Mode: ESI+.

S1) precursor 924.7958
627.534,100 [C41H71O4+]
601.519,84 [C39H69O4+]
625.518,73 [C41H69O4+]
95.085,41 [C7H11+]
121.101,30 [C9H13+]
109.101,25 [C8H13+]
135.117,22 [C10H15+]
263.237,19 [C18H31O+]
599.503,19 [C39H67O4+]
265.253,18 [C18H33O+]
107.085,18 [C8H11+]
289.253,18 [C20H33O+]
93.070,17 [C7H9+]
163.148,16 [C12H19+]
123.117,15 [C9H15+]
149.132,13 [C11H17+]
91.054,11 [C7H7+]
339.289,10 [C21H39O3+]
119.085,10 [C9H11+]
133.101,10 [C10H13+]
161.132,9 [C12H17+]
147.117,9 [C11H15+]
97.101,9 [C7H13+]
105.070,8 [C8H9+]
137.132,8 [C10H17+]
175.148,8 [C13H19+]
337.274,8 [C21H37O3+]
177.164,8 [C13H21+]
271.242,7 [C20H31+]
131.085,7 [C10H11+]
247.242,7 [C18H31+]
245.226,7 [C18H29+]
629.548,6 [C41H73O4+]
145.101,6 [C11H13+]
189.164,6 [C14H21+]
151.148,5 [C11H19+]
Annotation?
[M+NH4]+ of TG 56:6, C59H102O6 (rule-based lipid annotation). RT 1632 s.

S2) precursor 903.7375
903.742,100 [precursor]
623.502,19
601.519,15
621.486,15
599.504,10 [C39H67O4+]
624.504,7
622.490,5
602.523,5
625.516,5
600.508,3
603.534,3
647.501,3 [C41H68NaO4+]
597.486,3
575.504,2 [C37H67O4+]
95.085,2 [C7H11+]
626.522,2
263.237,2 [C18H31O+]
265.253,1 [C18H33O+]
109.101,1 [C8H13+]
303.229,1 [C18H32NaO2+]
121.101,1 [C9H13+]
135.117,1 [C10H15+]
648.505,1
123.117,1 [C9H15+]
598.489,1
604.538,1
163.148,1
576.507,1
149.133,1
97.101,1
93.070,1
107.086,1
What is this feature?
Ion C57H100NaO6+, likely [M+Na]+ of C57H100O6; structure open. RT 1633 s.

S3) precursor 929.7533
929.757,100 [precursor]
647.501,24
625.518,18
603.535,9
648.505,9
626.522,6
673.516,6 [C43H70NaO4+]
339.289,5 [C21H39O3+]
651.535,3
649.516,3 [C41H70NaO4+]
604.538,3
577.519,3
599.501,3
674.520,2
327.230,2 [C20H32NaO2+]
265.253,2 [C18H33O+]
95.085,2 [C7H11+]
623.501,2
109.101,2 [C8H13+]
121.101,2 [C9H13+]
135.117,1 [C10H15+]
627.533,1
601.519,1
652.537,1
597.485,1 [C37H66NaO4+]
203.180,1 [C15H23+]
353.246,1 [C22H34NaO2+]
93.070,1
600.505,1
578.523,1
650.519,1
91.054,1
119.086,1
97.101,1
575.504,1
340.293,1
Annotation?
Ion C59H102NaO6+, likely [M+Na]+ of C59H102O6; structure open. RT 1645 s.

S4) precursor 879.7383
879.741,100 [precursor]
623.502,13 [C39H68NaO4+]
597.486,12
601.519,10
575.504,10 [C37H67O4+]
577.519,10
599.501,10
624.505,5
598.490,4
602.523,3
97.862,3
600.505,3
578.523,3
264.269,3
576.508,3
95.085,1 [C7H11+]
265.253,1 [C18H33O+]
109.101,1 [C8H13+]
239.237,1 [C16H31O+]
303.229,1 [C18H32NaO2+]
263.237,1 [C18H31O+]
123.117,1 [C9H15+]
121.101,1 [C9H13+]
135.117,1 [C10H15+]
97.101,1 [C7H13+]
600.609,1
Which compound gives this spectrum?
Ion C55H100NaO6+, likely [M+Na]+ of C55H100O6; structure open. Likely class: Glycerolipids. RT 1655 s.

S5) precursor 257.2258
257.226,100 [precursor]
161.132,13 [C12H17+ (loss of C7H12)]
147.117,13 [C11H15+]
175.148,11 [C13H19+ (loss of C6H10)]
135.117,9 [C10H15+]
149.132,8 [C11H17+]
201.164,6 [C15H21+ (loss of C4H8)]
109.101,5 [C8H13+]
95.085,4 [C7H11+]
121.101,4 [C9H13+]
187.148,3 [C14H19+ (loss of C5H10)]
133.101,3 [C10H13+]
163.148,2 [C12H19+ (loss of C7H10)]
123.117,2 [C9H15+]
107.085,2 [C8H11+]
173.132,2 [C13H17+ (loss of C6H12)]
105.070,1 [C8H9+]
119.086,1 [C9H11+]
215.179,1 [C16H23+ (loss of C3H6)]
93.070,1 [C7H9+]
159.117,1 [C12H15+ (loss of C7H14)]
189.164,1 [C14H21+ (loss of C5H8)]
145.101,1 [C11H13+]
229.195,1 [C17H25+ (loss of C2H4)]
Identity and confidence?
Composition C19H29+; not identified further. RT 1701 s.

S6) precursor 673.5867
673.586,100 [precursor]
303.228,42 [C15H31N2O4+]
304.193,26
305.163,3
370.355,1
369.313,1
Which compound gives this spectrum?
Level 4: C42H77N2O4+. RT 1721 s.

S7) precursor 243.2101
243.210,100 [precursor]
147.117,11 [C11H15+ (loss of C7H12)]
161.132,9 [C12H17+ (loss of C6H10)]
135.117,9 [C10H15+]
187.148,5 [C14H19+ (loss of C4H8)]
133.101,5 [C10H13+]
149.132,4 [C11H17+ (loss of C7H10)]
121.101,3 [C9H13+]
109.101,3 [C8H13+]
95.085,3 [C7H11+]
173.132,3 [C13H17+ (loss of C5H10)]
107.085,2 [C8H11+]
106.065,2
201.164,2 [C15H21+ (loss of C3H6)]
159.117,1 [C12H15+ (loss of C6H12)]
119.085,1 [C9H11+]
215.179,1 [C16H23+ (loss of C2H4)]
105.070,1 [C8H9+]
145.101,1 [C11H13+ (loss of C7H14)]
93.069,1 [C7H9+]
175.148,1 [C13H19+ (loss of C5H8)]
123.117,1 [C9H15+]
163.148,1 [C12H19+ (loss of C6H8)]
196.079,1
Which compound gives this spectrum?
Composition C18H27+; not identified further. RT 1744 s.

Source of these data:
Organism: Homo sapiens
Method: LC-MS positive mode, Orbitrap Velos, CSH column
Material: plasma
Extract: modified Folch chloroform/methanol
Dataset: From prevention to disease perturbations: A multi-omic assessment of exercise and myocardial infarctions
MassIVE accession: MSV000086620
